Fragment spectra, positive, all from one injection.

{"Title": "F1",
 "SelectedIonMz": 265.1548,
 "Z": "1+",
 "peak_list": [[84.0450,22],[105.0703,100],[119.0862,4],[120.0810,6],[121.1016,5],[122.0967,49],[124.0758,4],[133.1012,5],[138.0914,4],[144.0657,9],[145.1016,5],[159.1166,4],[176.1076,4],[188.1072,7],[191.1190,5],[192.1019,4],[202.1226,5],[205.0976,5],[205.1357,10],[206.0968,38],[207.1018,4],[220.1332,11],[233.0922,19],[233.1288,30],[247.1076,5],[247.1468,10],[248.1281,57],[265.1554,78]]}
The ion is C14H21N2O3+. (p = 1.00). RT = 4.1 min.
Peak assignments: 84.0450 = C4H6NO+; 105.0703 = C8H9+; 120.0810 = C8H10N+; 121.1016 = C9H13+; 122.0967 = C8H12N+; 124.0758 = C7H10NO+; 144.0657 = C6H10NO3+; 145.1016 = C11H13+; 159.1166 = C12H15+; 188.1072 = C12H14NO+ (C2H7NO2 lost); 191.1190 = C11H15N2O+ (C3H6O2 lost); 202.1226 = C13H16NO+ (CH5NO2 lost); 205.0976 = C11H13N2O2+ (C3H8O lost); 220.1332 = C13H18NO2+ (CH3NO lost); 233.1288 = C13H17N2O2+ (CH4O lost); 248.1281 = C14H18NO3+ (NH3 lost); 265.1554 = C14H21N2O3+ (precursor)

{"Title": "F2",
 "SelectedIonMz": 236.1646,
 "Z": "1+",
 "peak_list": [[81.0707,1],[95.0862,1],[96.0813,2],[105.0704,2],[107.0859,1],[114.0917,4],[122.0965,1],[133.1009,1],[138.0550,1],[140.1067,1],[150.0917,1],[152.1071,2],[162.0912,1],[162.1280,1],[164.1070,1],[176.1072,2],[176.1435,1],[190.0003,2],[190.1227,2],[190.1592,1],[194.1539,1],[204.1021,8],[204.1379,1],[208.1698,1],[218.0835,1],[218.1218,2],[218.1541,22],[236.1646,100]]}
The ion is C14H22NO2+. (p = 1.00). RT = 3.9 min.
Peak assignments: 81.0707 = C6H9+; 95.0862 = C7H11+; 96.0813 = C6H10N+; 105.0704 = C8H9+; 107.0859 = C8H11+; 114.0917 = C6H12NO+; 140.1067 = C8H14NO+ (C6H8O lost); 150.0917 = C9H12NO+ (C5H10O lost); 152.1071 = C9H14NO+ (C5H8O lost); 162.1280 = C11H16N+ (C3H6O2 lost); 164.1070 = C10H14NO+ (C4H8O lost); 176.1072 = C11H14NO+ (C3H8O lost); 176.1435 = C12H18N+ (C2H4O2 lost); 190.1227 = C12H16NO+ (C2H6O lost); 190.1592 = C13H20N+ (CH2O2 lost); 208.1698 = C13H22NO+ (CO lost); 218.1541 = C14H20NO+ (H2O lost); 236.1646 = C14H22NO2+ (precursor)

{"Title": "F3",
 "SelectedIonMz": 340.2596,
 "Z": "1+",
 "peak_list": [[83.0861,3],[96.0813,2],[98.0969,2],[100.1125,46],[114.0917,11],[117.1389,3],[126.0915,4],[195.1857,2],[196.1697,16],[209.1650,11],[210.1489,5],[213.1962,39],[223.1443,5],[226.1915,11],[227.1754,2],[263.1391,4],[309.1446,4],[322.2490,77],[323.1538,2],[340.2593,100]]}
The ion is C18H34N3O3+. Class: Lactams. (p = 0.97). RT = 3.9 min.
Peak assignments: 83.0861 = C6H11+; 100.1125 = C6H14N+; 114.0917 = C6H12NO+; 126.0915 = C7H12NO+; 196.1697 = C12H22NO+; 209.1650 = C12H21N2O+; 210.1489 = C12H20NO2+; 213.1962 = C12H25N2O+; 223.1443 = C12H19N2O2+; 226.1915 = C12H24N3O+; 322.2490 = C18H32N3O2+ (H2O lost); 340.2593 = C18H34N3O3+ (precursor)

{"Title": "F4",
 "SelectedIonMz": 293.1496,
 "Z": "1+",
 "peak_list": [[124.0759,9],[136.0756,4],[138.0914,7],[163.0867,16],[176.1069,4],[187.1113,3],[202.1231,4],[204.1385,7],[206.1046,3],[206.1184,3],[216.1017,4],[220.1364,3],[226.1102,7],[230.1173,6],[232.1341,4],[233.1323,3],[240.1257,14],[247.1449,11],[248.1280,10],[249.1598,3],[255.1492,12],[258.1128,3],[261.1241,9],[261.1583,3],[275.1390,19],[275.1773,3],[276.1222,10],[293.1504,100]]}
The ion is C15H21N2O4+. (p = 0.99). RT = 3.8 min.
Peak assignments: 124.0759 = C7H10NO+; 136.0756 = C8H10NO+; 138.0914 = C8H12NO+; 163.0867 = C9H11N2O+; 176.1069 = C11H14NO+; 202.1231 = C13H16NO+ (C2H5NO3 lost); 204.1385 = C13H18NO+ (C2H3NO3 lost); 206.1184 = C12H16NO2+ (C3H5NO2 lost); 216.1017 = C13H14NO2+ (C2H7NO2 lost); 226.1102 = C14H14N2O+•; 232.1341 = C14H18NO2+ (CH3NO2 lost); 240.1257 = C15H16N2O+•; 247.1449 = C14H19N2O2+ (CH2O2 lost); 249.1598 = C14H21N2O2+ (CO2 lost); 258.1128 = C15H16NO3+ (H2O + NH3 lost); 261.1241 = C14H17N2O3+ (CH4O lost); 275.1390 = C15H19N2O3+ (H2O lost); 293.1504 = C15H21N2O4+ (precursor)

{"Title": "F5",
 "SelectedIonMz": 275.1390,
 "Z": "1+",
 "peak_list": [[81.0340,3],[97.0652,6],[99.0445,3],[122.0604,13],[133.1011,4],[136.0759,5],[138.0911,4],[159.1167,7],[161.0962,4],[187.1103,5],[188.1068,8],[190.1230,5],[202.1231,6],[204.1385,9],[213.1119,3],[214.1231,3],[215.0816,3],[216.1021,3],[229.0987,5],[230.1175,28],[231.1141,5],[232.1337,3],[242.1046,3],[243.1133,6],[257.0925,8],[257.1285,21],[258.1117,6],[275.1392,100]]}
The ion is C15H19N2O3+. (p = 0.98). RT = 4.2 min.
Peak assignments: 81.0340 = C5H5O+; 97.0652 = C6H9O+; 99.0445 = C5H7O2+; 122.0604 = C7H8NO+; 136.0759 = C8H10NO+; 138.0911 = C8H12NO+; 159.1167 = C12H15+; 161.0962 = C11H13O+; 188.1068 = C12H14NO+ (C3H5NO2 lost); 190.1230 = C12H16NO+ (C3H3NO2 lost); 202.1231 = C13H16NO+ (C2H3NO2 lost); 204.1385 = C13H18NO+ (C2HNO2 lost); 214.1231 = C14H16NO+ (CH3NO2 lost); 215.0816 = C12H11N2O2+ (C3H8O lost); 216.1021 = C13H14NO2+ (C2H5NO lost); 229.0987 = C13H13N2O2+ (C2H6O lost); 230.1175 = C14H16NO2+ (CH3NO lost); 231.1141 = C13H15N2O2+ (C2H4O lost); 232.1337 = C14H18NO2+ (HNCO lost); 243.1133 = C14H15N2O2+ (CH4O lost); 257.1285 = C15H17N2O2+ (H2O lost); 275.1392 = C15H19N2O3+ (precursor)

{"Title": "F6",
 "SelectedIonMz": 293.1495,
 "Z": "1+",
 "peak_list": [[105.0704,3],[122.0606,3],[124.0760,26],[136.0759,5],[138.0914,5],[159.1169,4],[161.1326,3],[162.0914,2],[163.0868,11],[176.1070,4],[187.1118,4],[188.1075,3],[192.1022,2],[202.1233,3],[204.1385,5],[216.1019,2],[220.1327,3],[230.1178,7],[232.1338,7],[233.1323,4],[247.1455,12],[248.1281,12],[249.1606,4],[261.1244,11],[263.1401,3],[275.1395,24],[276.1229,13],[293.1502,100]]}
The ion is C15H21N2O4+. (p = 0.99). RT = 4.0 min.
Structure candidates for C15H20N2O4 [M+H]+, most likely first: 6% Epiderstatin, CC1CC(C)C(O)=NC1=CC(=O)CC1CC(=O)N=C(O)C1; 4% Bripiodionen, CC(C)C1OC(=C2C(=O)C(CC(N)=O)N=C2O)C=CC1C; 90% other
Peak assignments: 105.0704 = C8H9+; 122.0606 = C7H8NO+; 124.0760 = C7H10NO+; 136.0759 = C8H10NO+; 138.0914 = C8H12NO+; 159.1169 = C12H15+; 161.1326 = C12H17+; 162.0914 = C10H12NO+; 163.0868 = C9H11N2O+; 176.1070 = C11H14NO+; 187.1118 = C13H15O+; 188.1075 = C12H14NO+; 192.1022 = C11H14NO2+; 202.1233 = C13H16NO+ (C2H5NO3 lost); 204.1385 = C13H18NO+ (C2H3NO3 lost); 216.1019 = C13H14NO2+ (C2H7NO2 lost); 230.1178 = C14H16NO2+ (CH5NO2 lost); 232.1338 = C14H18NO2+ (CH3NO2 lost); 247.1455 = C14H19N2O2+ (CH2O2 lost); 248.1281 = C14H18NO3+ (CH3NO lost); 249.1606 = C14H21N2O2+ (CO2 lost); 261.1244 = C14H17N2O3+ (CH4O lost); 263.1401 = C14H19N2O3+ (CH2O lost); 275.1395 = C15H19N2O3+ (H2O lost); 293.1502 = C15H21N2O4+ (precursor)

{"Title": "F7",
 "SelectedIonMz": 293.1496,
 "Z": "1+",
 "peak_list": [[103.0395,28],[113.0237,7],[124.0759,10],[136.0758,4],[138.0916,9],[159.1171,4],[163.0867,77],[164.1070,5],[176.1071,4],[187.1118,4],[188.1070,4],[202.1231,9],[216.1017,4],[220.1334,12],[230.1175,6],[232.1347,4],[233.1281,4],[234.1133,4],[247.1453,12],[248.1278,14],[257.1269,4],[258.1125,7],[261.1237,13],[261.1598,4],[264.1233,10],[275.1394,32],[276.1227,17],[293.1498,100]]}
Likely formula C15H20N2O4 ([M+H]+, ion C15H21N2O4+). (p = 0.84). RT = 4.1 min.
Structure candidates for C15H20N2O4 [M+H]+, most likely first: 16% Epiderstatin, CC1CC(C)C(O)=NC1=CC(=O)CC1CC(=O)N=C(O)C1; 5% CC1(C)CC(=O)C(C(=N)CC2CC(=O)NC(=O)C2)=C(O)C1; 79% other
Peak assignments: 103.0395 = C4H7O3+; 113.0237 = C5H5O3+; 124.0759 = C7H10NO+; 136.0758 = C8H10NO+; 138.0916 = C8H12NO+; 159.1171 = C12H15+; 163.0867 = C9H11N2O+; 164.1070 = C10H14NO+; 176.1071 = C11H14NO+; 187.1118 = C13H15O+; 188.1070 = C12H14NO+; 202.1231 = C13H16NO+ (C2H5NO3 lost); 220.1334 = C13H18NO2+ (C2H3NO2 lost); 230.1175 = C14H16NO2+ (CH5NO2 lost); 232.1347 = C14H18NO2+ (CH3NO2 lost); 234.1133 = C13H16NO3+ (C2H5NO lost); 247.1453 = C14H19N2O2+ (CH2O2 lost); 258.1125 = C15H16NO3+ (H2O + NH3 lost); 261.1237 = C14H17N2O3+ (CH4O lost); 264.1233 = C14H18NO4+ (CH3N lost); 275.1394 = C15H19N2O3+ (H2O lost); 293.1498 = C15H21N2O4+ (precursor)

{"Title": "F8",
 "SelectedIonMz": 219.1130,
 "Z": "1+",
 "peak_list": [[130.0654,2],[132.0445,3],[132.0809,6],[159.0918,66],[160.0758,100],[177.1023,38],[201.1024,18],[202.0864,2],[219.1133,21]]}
Level 3: related to the [M+H]+ ion of C5:0 Serotonin, CCCCC(=O)NCCc1c[nH]c2ccc(O)cc12, with -C3H6 (-42.0470 Da). Likely C12H14N2O2, observed as [M+H]+. RT = 3.9 min.
Peak assignments: 132.0445 = C8H6NO+ (C4H9NO lost); 132.0809 = C9H10N+ (C3H5NO2 lost); 159.0918 = C10H11N2+ (C2H4O2 lost); 160.0758 = C10H10NO+ (C2H5NO lost); 177.1023 = C10H13N2O+ (C2H2O lost); 201.1024 = C12H13N2O+ (H2O lost); 202.0864 = C12H12NO2+ (NH3 lost); 219.1133 = C12H15N2O2+ (precursor)

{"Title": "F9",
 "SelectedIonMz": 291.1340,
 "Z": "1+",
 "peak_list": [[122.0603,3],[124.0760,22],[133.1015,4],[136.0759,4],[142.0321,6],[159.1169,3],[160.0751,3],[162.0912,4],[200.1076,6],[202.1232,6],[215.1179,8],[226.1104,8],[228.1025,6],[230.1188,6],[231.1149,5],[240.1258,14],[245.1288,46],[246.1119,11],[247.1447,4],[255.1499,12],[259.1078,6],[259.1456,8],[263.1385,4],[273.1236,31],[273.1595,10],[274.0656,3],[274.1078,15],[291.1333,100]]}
The ion is C15H19N2O4+. (p = 1.00). RT = 3.8 min.
Peak assignments: 122.0603 = C7H8NO+; 124.0760 = C7H10NO+; 136.0759 = C8H10NO+; 159.1169 = C12H15+; 162.0912 = C10H12NO+; 200.1076 = C13H14NO+ (C2H5NO3 lost); 202.1232 = C13H16NO+ (C2H3NO3 lost); 215.1179 = C13H15N2O+ (C2H4O3 lost); 226.1104 = C14H14N2O+•; 228.1025 = C14H14NO2+ (CH5NO2 lost); 230.1188 = C14H16NO2+ (CH3NO2 lost); 245.1288 = C14H17N2O2+ (CH2O2 lost); 247.1447 = C14H19N2O2+ (CO2 lost); 259.1078 = C14H15N2O3+ (CH4O lost); 273.1236 = C15H17N2O3+ (H2O lost); 274.1078 = C15H16NO4+ (NH3 lost); 291.1333 = C15H19N2O4+ (precursor)

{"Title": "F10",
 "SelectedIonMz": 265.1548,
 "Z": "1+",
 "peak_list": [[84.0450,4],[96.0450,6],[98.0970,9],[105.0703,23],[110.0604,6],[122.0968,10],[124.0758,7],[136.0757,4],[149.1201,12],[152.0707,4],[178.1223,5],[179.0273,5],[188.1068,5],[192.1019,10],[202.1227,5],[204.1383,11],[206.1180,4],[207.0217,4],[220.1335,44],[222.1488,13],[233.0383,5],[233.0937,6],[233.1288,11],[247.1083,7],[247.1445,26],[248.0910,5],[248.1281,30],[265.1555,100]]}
The ion is C14H21N2O3+. (p = 0.99). RT = 3.9 min.
Peak assignments: 84.0450 = C4H6NO+; 96.0450 = C5H6NO+; 98.0970 = C6H12N+; 105.0703 = C8H9+; 110.0604 = C6H8NO+; 122.0968 = C8H12N+; 124.0758 = C7H10NO+; 136.0757 = C8H10NO+; 149.1201 = C10H15N+•; 152.0707 = C8H10NO2+; 178.1223 = C11H16NO+ (C3H5NO2 lost); 188.1068 = C12H14NO+ (C2H7NO2 lost); 192.1019 = C11H14NO2+ (C3H7NO lost); 202.1227 = C13H16NO+ (CH5NO2 lost); 204.1383 = C13H18NO+ (CH3NO2 lost); 206.1180 = C12H16NO2+ (C2H5NO lost); 220.1335 = C13H18NO2+ (CH3NO lost); 222.1488 = C13H20NO2+ (HNCO lost); 233.1288 = C13H17N2O2+ (CH4O lost); 247.1445 = C14H19N2O2+ (H2O lost); 248.1281 = C14H18NO3+ (NH3 lost); 265.1555 = C14H21N2O3+ (precursor)

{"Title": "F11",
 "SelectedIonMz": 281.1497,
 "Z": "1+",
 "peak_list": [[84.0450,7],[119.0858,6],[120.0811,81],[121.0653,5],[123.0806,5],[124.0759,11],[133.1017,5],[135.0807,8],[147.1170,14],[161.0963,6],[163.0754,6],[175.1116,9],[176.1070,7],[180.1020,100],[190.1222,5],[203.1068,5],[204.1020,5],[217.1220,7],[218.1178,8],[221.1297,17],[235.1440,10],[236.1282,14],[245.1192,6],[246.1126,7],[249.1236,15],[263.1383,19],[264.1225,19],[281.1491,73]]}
Likely formula C14H20N2O4 ([M+H]+, ion C14H21N2O4+). Class: Carboxylic acids and derivatives. (p = 0.95). RT = 4.0 min.
Structure candidates for C14H20N2O4 [M+H]+, most likely first: 17% COC(=O)C(Cc1ccccc1)NC(=O)C(N)C(C)O (in silico); 83% other
Peak assignments: 84.0450 = C4H6NO+; 119.0858 = C9H11+; 120.0811 = C8H10N+; 121.0653 = C8H9O+; 123.0806 = C8H11O+; 124.0759 = C7H10NO+; 135.0807 = C9H11O+; 147.1170 = C11H15+; 161.0963 = C11H13O+; 163.0754 = C10H11O2+; 175.1116 = C12H15O+; 176.1070 = C11H14NO+; 180.1020 = C10H14NO2+; 203.1068 = C13H15O2+ (CH6N2O2 lost); 204.1020 = C12H14NO2+ (C2H7NO2 lost); 218.1178 = C13H16NO2+ (CH5NO2 lost); 221.1297 = C12H17N2O2+ (C2H4O2 lost); 235.1440 = C13H19N2O2+ (CH2O2 lost); 236.1282 = C13H18NO3+ (CH3NO lost); 246.1126 = C14H16NO3+ (H2O + NH3 lost); 249.1236 = C13H17N2O3+ (CH4O lost); 281.1491 = C14H21N2O4+ (precursor)

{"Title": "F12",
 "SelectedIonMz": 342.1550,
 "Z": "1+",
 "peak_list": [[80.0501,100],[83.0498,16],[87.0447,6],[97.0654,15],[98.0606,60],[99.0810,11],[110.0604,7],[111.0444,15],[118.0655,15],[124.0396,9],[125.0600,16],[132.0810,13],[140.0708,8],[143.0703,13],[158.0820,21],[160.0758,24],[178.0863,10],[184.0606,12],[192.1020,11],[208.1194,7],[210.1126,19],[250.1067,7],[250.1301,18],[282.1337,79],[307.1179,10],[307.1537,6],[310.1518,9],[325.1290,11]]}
The ion is C16H24NO7+. (p = 0.99). RT = 3.9 min.
Peak assignments: 80.0501 = C5H6N+; 83.0498 = C5H7O+; 87.0447 = C4H7O2+; 97.0654 = C6H9O+; 98.0606 = C5H8NO+; 99.0810 = C6H11O+; 110.0604 = C6H8NO+; 111.0444 = C6H7O2+; 118.0655 = C8H8N+; 124.0396 = C6H6NO2+; 125.0600 = C7H9O2+; 132.0810 = C9H10N+; 140.0708 = C7H10NO2+; 143.0703 = C7H11O3+; 158.0820 = C7H12NO3+; 160.0758 = C10H10NO+; 178.0863 = C10H12NO2+; 184.0606 = C8H10NO4+; 192.1020 = C11H14NO2+; 208.1194 = C8H18NO5+; 210.1126 = C11H16NO3+; 250.1301 = C10H20NO6+ (C6H4O lost); 282.1337 = C14H20NO5+ (C2H4O2 lost); 307.1179 = C16H19O6+ (H2O + NH3 lost); 325.1290 = C16H21O7+ (NH3 lost)

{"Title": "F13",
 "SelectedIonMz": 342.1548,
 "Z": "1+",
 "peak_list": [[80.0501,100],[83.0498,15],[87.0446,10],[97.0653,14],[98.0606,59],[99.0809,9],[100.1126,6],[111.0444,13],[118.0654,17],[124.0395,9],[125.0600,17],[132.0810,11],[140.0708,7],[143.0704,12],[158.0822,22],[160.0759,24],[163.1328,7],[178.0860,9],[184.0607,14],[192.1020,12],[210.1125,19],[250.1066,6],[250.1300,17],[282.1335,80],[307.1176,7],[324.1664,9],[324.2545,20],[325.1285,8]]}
The ion is C16H24NO7+. (p = 0.99). RT = 4.0 min.
Peak assignments: 80.0501 = C5H6N+; 83.0498 = C5H7O+; 87.0446 = C4H7O2+; 97.0653 = C6H9O+; 98.0606 = C5H8NO+; 99.0809 = C6H11O+; 100.1126 = C6H14N+; 111.0444 = C6H7O2+; 118.0654 = C8H8N+; 124.0395 = C6H6NO2+; 125.0600 = C7H9O2+; 132.0810 = C9H10N+; 140.0708 = C7H10NO2+; 143.0704 = C7H11O3+; 158.0822 = C7H12NO3+; 160.0759 = C10H10NO+; 163.1328 = C8H19O3+; 178.0860 = C10H12NO2+; 184.0607 = C8H10NO4+; 192.1020 = C11H14NO2+; 210.1125 = C11H16NO3+; 250.1300 = C10H20NO6+ (C6H4O lost); 307.1176 = C16H19O6+ (H2O + NH3 lost); 325.1285 = C16H21O7+ (NH3 lost)

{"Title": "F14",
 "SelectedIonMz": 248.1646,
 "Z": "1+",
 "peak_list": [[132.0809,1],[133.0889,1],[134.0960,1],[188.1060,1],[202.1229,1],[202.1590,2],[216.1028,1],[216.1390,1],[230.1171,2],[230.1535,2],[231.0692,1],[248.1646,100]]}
The ion is C15H22NO2+. (p = 0.98). RT = 3.9 min.
Peak assignments: 132.0809 = C9H10N+; 134.0960 = C9H12N+; 202.1229 = C13H16NO+ (C2H6O lost); 202.1590 = C14H20N+ (CH2O2 lost); 216.1390 = C14H18NO+ (CH4O lost); 248.1646 = C15H22NO2+ (precursor)

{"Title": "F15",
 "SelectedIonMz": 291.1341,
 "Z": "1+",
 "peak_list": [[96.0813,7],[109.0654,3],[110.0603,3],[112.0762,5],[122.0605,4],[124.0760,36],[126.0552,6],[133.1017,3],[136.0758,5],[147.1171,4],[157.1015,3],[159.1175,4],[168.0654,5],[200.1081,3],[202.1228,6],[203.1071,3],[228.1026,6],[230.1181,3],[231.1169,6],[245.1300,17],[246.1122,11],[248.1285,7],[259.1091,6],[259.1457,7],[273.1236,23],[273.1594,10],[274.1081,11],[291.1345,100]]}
The ion is C15H19N2O4+. (p = 1.00). RT = 4.0 min.
Peak assignments: 96.0813 = C6H10N+; 109.0654 = C7H9O+; 110.0603 = C6H8NO+; 112.0762 = C6H10NO+; 122.0605 = C7H8NO+; 124.0760 = C7H10NO+; 126.0552 = C6H8NO2+; 136.0758 = C8H10NO+; 147.1171 = C11H15+; 157.1015 = C12H13+; 159.1175 = C12H15+; 168.0654 = C8H10NO3+; 200.1081 = C13H14NO+ (C2H5NO3 lost); 202.1228 = C13H16NO+ (C2H3NO3 lost); 203.1071 = C13H15O2+ (C2H4N2O2 lost); 228.1026 = C14H14NO2+ (CH5NO2 lost); 230.1181 = C14H16NO2+ (CH3NO2 lost); 245.1300 = C14H17N2O2+ (CH2O2 lost); 248.1285 = C14H18NO3+ (HNCO lost); 259.1091 = C14H15N2O3+ (CH4O lost); 273.1236 = C15H17N2O3+ (H2O lost); 274.1081 = C15H16NO4+ (NH3 lost); 291.1345 = C15H19N2O4+ (precursor)

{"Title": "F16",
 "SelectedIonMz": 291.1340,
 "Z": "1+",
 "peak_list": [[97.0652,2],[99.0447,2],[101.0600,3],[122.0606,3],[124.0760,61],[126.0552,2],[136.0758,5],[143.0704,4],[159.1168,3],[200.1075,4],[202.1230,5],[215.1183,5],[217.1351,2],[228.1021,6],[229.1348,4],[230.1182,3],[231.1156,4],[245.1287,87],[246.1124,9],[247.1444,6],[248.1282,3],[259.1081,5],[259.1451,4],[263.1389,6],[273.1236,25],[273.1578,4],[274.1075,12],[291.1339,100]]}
The ion is C15H19N2O4+. (p = 1.00). RT = 3.9 min.
Peak assignments: 124.0760 = C7H10NO+; 136.0758 = C8H10NO+; 143.0704 = C7H11O3+; 200.1075 = C13H14NO+ (C2H5NO3 lost); 202.1230 = C13H16NO+ (C2H3NO3 lost); 215.1183 = C13H15N2O+ (C2H4O3 lost); 228.1021 = C14H14NO2+ (CH5NO2 lost); 229.1348 = C14H17N2O+ (CH2O3 lost); 245.1287 = C14H17N2O2+ (CH2O2 lost); 246.1124 = C14H16NO3+ (CH3NO lost); 247.1444 = C14H19N2O2+ (CO2 lost); 259.1081 = C14H15N2O3+ (CH4O lost); 273.1236 = C15H17N2O3+ (H2O lost); 274.1075 = C15H16NO4+ (NH3 lost); 291.1339 = C15H19N2O4+ (precursor)

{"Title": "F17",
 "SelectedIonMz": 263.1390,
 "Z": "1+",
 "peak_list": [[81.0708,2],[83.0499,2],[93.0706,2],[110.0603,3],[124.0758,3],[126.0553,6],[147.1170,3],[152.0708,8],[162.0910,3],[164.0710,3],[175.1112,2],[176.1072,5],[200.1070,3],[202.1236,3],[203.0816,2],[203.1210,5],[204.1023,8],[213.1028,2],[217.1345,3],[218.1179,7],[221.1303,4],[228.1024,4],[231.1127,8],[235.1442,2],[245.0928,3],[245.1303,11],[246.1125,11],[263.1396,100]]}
The ion is C14H19N2O3+. (p = 0.99). RT = 4.1 min.
Peak assignments: 81.0708 = C6H9+; 83.0499 = C5H7O+; 93.0706 = C7H9+; 110.0603 = C6H8NO+; 124.0758 = C7H10NO+; 126.0553 = C6H8NO2+; 147.1170 = C11H15+; 152.0708 = C8H10NO2+; 162.0910 = C10H12NO+; 164.0710 = C9H10NO2+ (C5H9NO lost); 176.1072 = C11H14NO+ (C3H5NO2 lost); 200.1070 = C13H14NO+ (CH5NO2 lost); 202.1236 = C13H16NO+ (CH3NO2 lost); 203.0816 = C11H11N2O2+ (C3H8O lost); 204.1023 = C12H14NO2+ (C2H5NO lost); 213.1028 = C13H13N2O+ (CH6O2 lost); 217.1345 = C13H17N2O+ (CH2O2 lost); 218.1179 = C13H16NO2+ (CH3NO lost); 228.1024 = C14H14NO2+ (H2O + NH3 lost); 231.1127 = C13H15N2O2+ (CH4O lost); 235.1442 = C13H19N2O2+ (CO lost); 245.1303 = C14H17N2O2+ (H2O lost); 246.1125 = C14H16NO3+ (NH3 lost); 263.1396 = C14H19N2O3+ (precursor)

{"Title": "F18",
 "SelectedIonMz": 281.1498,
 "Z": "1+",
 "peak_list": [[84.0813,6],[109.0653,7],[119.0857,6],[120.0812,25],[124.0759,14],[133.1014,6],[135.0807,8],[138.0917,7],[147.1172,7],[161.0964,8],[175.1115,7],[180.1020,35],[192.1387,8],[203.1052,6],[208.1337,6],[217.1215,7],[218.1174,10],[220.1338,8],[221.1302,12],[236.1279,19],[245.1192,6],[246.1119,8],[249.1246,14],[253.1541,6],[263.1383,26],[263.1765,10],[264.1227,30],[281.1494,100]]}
The ion is C14H21N2O4+. Another ion of the same compound would help confirm this. (p = 0.97). RT = 3.8 min.
Peak assignments: 84.0813 = C5H10N+; 109.0653 = C7H9O+; 119.0857 = C9H11+; 120.0812 = C8H10N+; 124.0759 = C7H10NO+; 135.0807 = C9H11O+; 138.0917 = C8H12NO+; 147.1172 = C11H15+; 161.0964 = C11H13O+; 175.1115 = C12H15O+; 180.1020 = C10H14NO2+; 192.1387 = C12H18NO+ (C2H3NO3 lost); 208.1337 = C12H18NO2+ (C2H3NO2 lost); 218.1174 = C13H16NO2+ (CH5NO2 lost); 220.1338 = C13H18NO2+ (CH3NO2 lost); 221.1302 = C12H17N2O2+ (C2H4O2 lost); 249.1246 = C13H17N2O3+ (CH4O lost); 281.1494 = C14H21N2O4+ (precursor)

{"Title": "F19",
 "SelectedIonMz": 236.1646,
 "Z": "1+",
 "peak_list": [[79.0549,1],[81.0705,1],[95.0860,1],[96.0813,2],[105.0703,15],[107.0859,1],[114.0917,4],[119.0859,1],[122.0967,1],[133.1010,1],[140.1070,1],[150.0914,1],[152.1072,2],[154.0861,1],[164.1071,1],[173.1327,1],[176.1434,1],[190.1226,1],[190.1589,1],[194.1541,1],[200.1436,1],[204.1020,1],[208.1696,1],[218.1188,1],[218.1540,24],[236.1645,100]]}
The ion is C14H22NO2+. (p = 1.00). RT = 3.8 min.
Peak assignments: 96.0813 = C6H10N+; 105.0703 = C8H9+; 114.0917 = C6H12NO+; 140.1070 = C8H14NO+ (C6H8O lost); 152.1072 = C9H14NO+ (C5H8O lost); 164.1071 = C10H14NO+ (C4H8O lost); 190.1226 = C12H16NO+ (C2H6O lost); 194.1541 = C12H20NO+ (C2H2O lost); 208.1696 = C13H22NO+ (CO lost); 218.1540 = C14H20NO+ (H2O lost); 236.1645 = C14H22NO2+ (precursor)

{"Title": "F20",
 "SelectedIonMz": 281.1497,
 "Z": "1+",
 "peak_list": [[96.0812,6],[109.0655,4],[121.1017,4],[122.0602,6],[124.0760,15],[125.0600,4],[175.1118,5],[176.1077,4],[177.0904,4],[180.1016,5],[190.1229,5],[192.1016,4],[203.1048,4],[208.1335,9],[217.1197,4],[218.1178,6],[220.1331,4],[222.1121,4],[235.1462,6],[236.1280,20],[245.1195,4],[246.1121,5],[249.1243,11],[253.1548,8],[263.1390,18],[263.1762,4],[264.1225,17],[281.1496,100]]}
The ion is C14H21N2O4+. (p = 0.91). RT = 3.7 min.
Peak assignments: 96.0812 = C6H10N+; 109.0655 = C7H9O+; 121.1017 = C9H13+; 122.0602 = C7H8NO+; 124.0760 = C7H10NO+; 125.0600 = C7H9O2+; 175.1118 = C12H15O+; 176.1077 = C11H14NO+; 180.1016 = C10H14NO2+; 190.1229 = C12H16NO+ (C2H5NO3 lost); 192.1016 = C11H14NO2+ (C3H7NO2 lost); 208.1335 = C12H18NO2+ (C2H3NO2 lost); 217.1197 = C9H17N2O4+ (C5H4 lost); 218.1178 = C13H16NO2+ (CH5NO2 lost); 220.1331 = C13H18NO2+ (CH3NO2 lost); 236.1280 = C13H18NO3+ (CH3NO lost); 249.1243 = C13H17N2O3+ (CH4O lost); 253.1548 = C13H21N2O3+ (CO lost); 263.1390 = C14H19N2O3+ (H2O lost); 281.1496 = C14H21N2O4+ (precursor)

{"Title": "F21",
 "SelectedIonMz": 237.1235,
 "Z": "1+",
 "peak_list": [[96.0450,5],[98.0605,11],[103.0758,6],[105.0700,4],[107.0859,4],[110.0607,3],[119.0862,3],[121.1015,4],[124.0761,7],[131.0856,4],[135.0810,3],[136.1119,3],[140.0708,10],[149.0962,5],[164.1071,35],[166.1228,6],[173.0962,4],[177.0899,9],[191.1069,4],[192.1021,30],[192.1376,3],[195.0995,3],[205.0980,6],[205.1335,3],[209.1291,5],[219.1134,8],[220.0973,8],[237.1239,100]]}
The ion is C12H17N2O3+. (p = 1.00). RT = 4.0 min.
Peak assignments: 96.0450 = C5H6NO+; 98.0605 = C5H8NO+; 103.0758 = C5H11O2+; 105.0700 = C8H9+; 107.0859 = C8H11+; 110.0607 = C6H8NO+; 119.0862 = C9H11+; 121.1015 = C9H13+; 124.0761 = C7H10NO+; 131.0856 = C10H11+; 135.0810 = C9H11O+; 136.1119 = C9H14N+; 140.0708 = C7H10NO2+ (C5H7NO lost); 149.0962 = C10H13O+ (C2H4N2O2 lost); 164.1071 = C10H14NO+ (C2H3NO2 lost); 166.1228 = C10H16NO+ (C2HNO2 lost); 192.1021 = C11H14NO2+ (CH3NO lost); 205.0980 = C11H13N2O2+ (CH4O lost); 209.1291 = C11H17N2O2+ (CO lost); 219.1134 = C12H15N2O2+ (H2O lost); 220.0973 = C12H14NO3+ (NH3 lost); 237.1239 = C12H17N2O3+ (precursor)

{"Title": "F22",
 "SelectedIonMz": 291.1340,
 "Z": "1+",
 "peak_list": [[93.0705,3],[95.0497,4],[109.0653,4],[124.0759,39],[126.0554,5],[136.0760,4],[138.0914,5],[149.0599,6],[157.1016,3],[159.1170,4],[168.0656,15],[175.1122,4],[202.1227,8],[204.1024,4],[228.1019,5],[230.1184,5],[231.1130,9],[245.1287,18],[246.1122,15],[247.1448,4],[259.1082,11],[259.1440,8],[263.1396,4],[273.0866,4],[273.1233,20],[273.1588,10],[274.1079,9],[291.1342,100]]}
The ion is C15H19N2O4+. (p = 0.99). RT = 4.1 min.
Peak assignments: 93.0705 = C7H9+; 95.0497 = C6H7O+; 109.0653 = C7H9O+; 124.0759 = C7H10NO+; 126.0554 = C6H8NO2+; 136.0760 = C8H10NO+; 138.0914 = C8H12NO+; 149.0599 = C9H9O2+; 157.1016 = C12H13+; 159.1170 = C12H15+; 168.0656 = C8H10NO3+; 175.1122 = C12H15O+; 202.1227 = C13H16NO+ (C2H3NO3 lost); 204.1024 = C12H14NO2+ (C3H5NO2 lost); 228.1019 = C14H14NO2+ (CH5NO2 lost); 230.1184 = C14H16NO2+ (CH3NO2 lost); 231.1130 = C13H15N2O2+ (C2H4O2 lost); 245.1287 = C14H17N2O2+ (CH2O2 lost); 247.1448 = C14H19N2O2+ (CO2 lost); 259.1082 = C14H15N2O3+ (CH4O lost); 263.1396 = C14H19N2O3+ (CO lost); 274.1079 = C15H16NO4+ (NH3 lost); 291.1342 = C15H19N2O4+ (precursor)

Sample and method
Source given for the study: environmental samples
Mass spectrometer: Q Exactive
Material: seawater dissolved organic matter
Extract: solid-phase extraction, PPL cartridge
Setting: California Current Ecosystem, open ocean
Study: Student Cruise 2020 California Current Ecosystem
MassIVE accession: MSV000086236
